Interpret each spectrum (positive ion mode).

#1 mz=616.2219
70.0655 19 C4H8N+
86.0966 41 C5H12N+
120.0812 43 C8H10N+
148.0044 100 C2H7NNaO3S+
208.1087 11
393.2403 38
411.2510 45 C24H36NaO4+
412.2542 15
536.2672 41 C26H43NNaO7S+
537.2702 18
Assignment: Ion C26H43NNaO10S2+, likely [M+Na]+ of C26H43NO10S2; structure open. Class: Steroids and steroid derivatives. Retention time: 3.0 min.

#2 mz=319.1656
124.0761 6 C7H10NO+
148.0761 90 C9H10NO+
149.0790 9
166.0866 100 C9H12NO2+
167.0899 9
194.0820 52 C10H12NO3+
195.0853 6
231.1493 6 C14H19N2O+
273.1600 29 C16H21N2O2+
301.1549 14 C17H21N2O3+
Assignment: Ion C17H23N2O4+, likely [M+H]+ of C17H22N2O4; structure open. Retention time: 2.9 min.

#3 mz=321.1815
83.0858 17 C6H11+
108.0810 57 C7H10N+
126.0918 41 C7H12NO+
136.0763 17 C8H10NO+
150.0918 85 C9H12NO+
168.1023 100 C9H14NO2+
178.0868 65 C10H12NO2+
196.0976 27 C10H14NO3+
275.1758 31 C16H23N2O2+
303.1709 29 C17H23N2O3+
Assignment: Ion C17H25N2O4+, likely [M+H]+ of C17H24N2O4; structure open. Retention time: 3.1 min.

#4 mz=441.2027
72.0812 4
109.0652 4
109.1016 4
120.0812 4
145.0290 24 C9H5O2+
177.0552 100 C10H9O3+
178.0585 12
248.1283 4 C14H18NO3+
265.1550 28 C14H21N2O3+
266.1586 4
Assignment: Tentative: Diferuloyl putrescine (C24H28N2O6, [M+H]+), COc1cc(C=CC(=O)NCCCCNC(=O)C=Cc2ccc(O)c(OC)c2)ccc1O, or a close isomer. Compound class: Phenols. Retention time: 3.1 min.

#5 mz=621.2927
140.0712 51 C7H10NO2+
148.0761 60 C9H10NO+
164.0707 66 C9H10NO2+
166.0866 87 C9H12NO2+
287.1393 40 C16H19N2O3+
311.1393 100 C18H19N2O3+
313.1551 57 C18H21N2O3+
339.1342 44 C19H19N2O4+
436.2235 41 C25H30N3O4+
452.2184 45 C25H30N3O5+
Assignment: Ion C33H41N4O8+, likely [M+H]+ of C33H40N4O8; structure open. Class: Tetrapyrroles and derivatives. Retention time: 3.1 min.

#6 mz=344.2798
57.0704 26 C4H9+
60.0449 16 C2H6NO+
81.0701 16 C6H9+
82.0654 59 C5H8N+
93.0701 16 C7H9+
94.0653 17 C6H8N+
97.1014 18 C7H13+
290.2481 17 C19H32NO+
308.2589 100 C19H34NO2+
309.2622 24
Assignment: Composition C19H38NO4+; not identified further. Retention time: 3.2 min.

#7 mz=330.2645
57.0704 59 C4H9+
60.0449 52 C2H6NO+
81.0701 73 C6H9+
82.0654 64 C5H8N+
84.0810 48 C5H10N+
93.0700 52 C7H9+
95.0856 62 C7H11+
121.1016 56 C9H13+
267.1745 64
294.2429 100 C18H32NO2+
Assignment: Tentative composition C18H36NO4+. Retention time: 3.2 min.

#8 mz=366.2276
209.1331 10
211.1123 28
249.1641 7 C19H21+
267.1747 100 C19H23O+
268.1780 21
285.1852 23 C19H25O2+
286.1886 6
313.1802 21 C20H25O3+
331.1908 38 C20H27O4+
332.1942 10
Assignment: Ion C20H32NO5+, likely [M+NH4]+ of C20H28O5; structure open. Class: Prenol lipids. Retention time: 3.2 min.

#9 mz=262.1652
109.1015 12 C8H13+
111.0444 24 C6H7O2+
120.0813 16
153.1277 13 C10H17O+
163.1119 34 C11H15O+
181.1228 41 C11H17O2+
191.1073 62 C12H15O2+
209.1178 20 C12H17O3+
227.1281 100 C12H19O4+
228.1316 14
Assignment: Composition C12H24NO5+; not identified further. Retention time: 3.0 min.

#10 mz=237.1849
69.0703 13 C5H9+
81.0701 40 C6H9+
95.0857 100 C7H11+
97.1014 14 C7H13+
109.1015 53 C8H13+
121.1016 30 C9H13+
123.1172 21 C9H15+
172.9779 12
177.1644 13 C13H21+
237.1854 29 C15H25O2+ (precursor)
Assignment: Ion C15H25O2+, likely [M+H]+ of C15H24O2; structure open. Retention time: 2.9 min.

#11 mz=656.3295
86.0966 31 C5H12N+
120.0812 100 C8H10N+
121.0845 8
187.1447 55 C9H19N2O2+
213.0875 9 C9H13N2O4+
215.1393 27 C10H19N2O3+
249.1236 38 C13H17N2O3+
277.1186 44 C14H17N2O4+
360.1558 28 C18H22N3O5+
378.1664 23 C18H24N3O6+
Assignment: Ion C33H46N5O9+, likely [M+H]+ of C33H45N5O9; structure open. Class: Carboxylic acids and derivatives. Retention time: 3.0 min.
Chance of each structure for C33H45N5O9 [M+H]+: 0.07 CCC(C)C(NC(=O)C(NC(=O)C(CCC(=O)O)NC(=O)C(N)Cc1ccccc1)C(C)O)C(=O)NC(Cc1ccccc1)C(=O)O (in silico); 0.06 CC(C)CC(NC(=O)C(NC(=O)C(CCC(=O)O)NC(=O)C(N)Cc1ccccc1)C(C)O)C(=O)NC(Cc1ccccc1)C(=O)O (in silico); 0.87 other

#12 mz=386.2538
81.0701 55 C6H9+
93.0700 52 C7H9+
95.0857 54 C7H11+
105.0702 49 C8H9+
107.0859 76 C8H11+
121.1016 62 C9H13+
133.1017 50 C10H13+
145.1018 49 C11H13+
147.0811 56 C10H11O+
315.1958 100 C20H27O3+
Assignment: Composition C20H36NO6+; not identified further. Retention time: 3.1 min.

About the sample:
Sample origin: Mus musculus
Instrument: Q-Exactive
Genotype: Apoe knockout
Material: feces
Title: ApoEKO IHC mousegut
